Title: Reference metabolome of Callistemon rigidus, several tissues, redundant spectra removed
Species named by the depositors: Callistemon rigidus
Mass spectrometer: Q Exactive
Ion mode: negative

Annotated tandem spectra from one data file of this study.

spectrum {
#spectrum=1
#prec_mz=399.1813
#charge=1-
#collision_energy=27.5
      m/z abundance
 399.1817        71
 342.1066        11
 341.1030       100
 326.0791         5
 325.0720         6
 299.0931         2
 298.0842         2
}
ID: Ion formula probably C23H27O6-.
Peaks: 341.1030 C19H17O6- loss of C4H10; 399.1817 C23H27O6- (precursor)

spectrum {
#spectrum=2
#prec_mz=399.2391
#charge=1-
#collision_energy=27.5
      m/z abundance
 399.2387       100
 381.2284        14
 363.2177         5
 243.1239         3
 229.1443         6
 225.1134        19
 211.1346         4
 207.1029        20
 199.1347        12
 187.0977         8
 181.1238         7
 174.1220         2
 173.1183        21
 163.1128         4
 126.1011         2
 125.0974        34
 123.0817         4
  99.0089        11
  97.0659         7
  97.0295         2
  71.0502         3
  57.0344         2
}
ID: Ion C21H35O7-, likely [M-H]- of C21H36O7; structure open.
Peaks: 57.0344 C3H5O-; 71.0502 C4H7O-; 97.0295 C5H5O2-; 97.0659 C6H9O-; 99.0089 C4H3O3-; 123.0817 C8H11O-; 125.0974 C8H13O-; 163.1128 C11H15O-; 173.1183 C9H17O3-; 181.1238 C11H17O2-; 187.0977 C9H15O4-; 199.1347 C11H19O3-; 207.1029 C12H15O3-; 211.1346 C12H19O3-; 225.1134 C12H17O4-; 229.1443 C12H21O4-; 243.1239 C12H19O5-; 363.2177 C21H31O5- loss of 2 H2O; 381.2284 C21H33O6- loss of H2O; 399.2387 C21H35O7- (precursor)

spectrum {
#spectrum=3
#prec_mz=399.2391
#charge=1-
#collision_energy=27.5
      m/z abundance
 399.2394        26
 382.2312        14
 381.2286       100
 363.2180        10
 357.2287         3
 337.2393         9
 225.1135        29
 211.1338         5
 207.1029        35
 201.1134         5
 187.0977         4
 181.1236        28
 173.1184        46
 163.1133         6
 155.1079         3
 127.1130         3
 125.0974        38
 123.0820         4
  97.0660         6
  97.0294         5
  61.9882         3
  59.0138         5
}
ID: Ion C21H35O7-, likely [M-H]- of C21H36O7; structure open.
Peaks: 59.0138 C2H3O2-; 97.0294 C5H5O2-; 97.0660 C6H9O-; 123.0820 C8H11O-; 125.0974 C8H13O-; 163.1133 C11H15O-; 173.1184 C9H17O3-; 181.1236 C11H17O2-; 187.0977 C9H15O4-; 201.1134 C10H17O4-; 207.1029 C12H15O3-; 211.1338 C12H19O3-; 225.1135 C12H17O4-; 337.2393 C20H33O4- loss of CH2O3; 363.2180 C21H31O5- loss of 2 H2O; 381.2286 C21H33O6- loss of H2O; 399.2394 C21H35O7- (precursor)
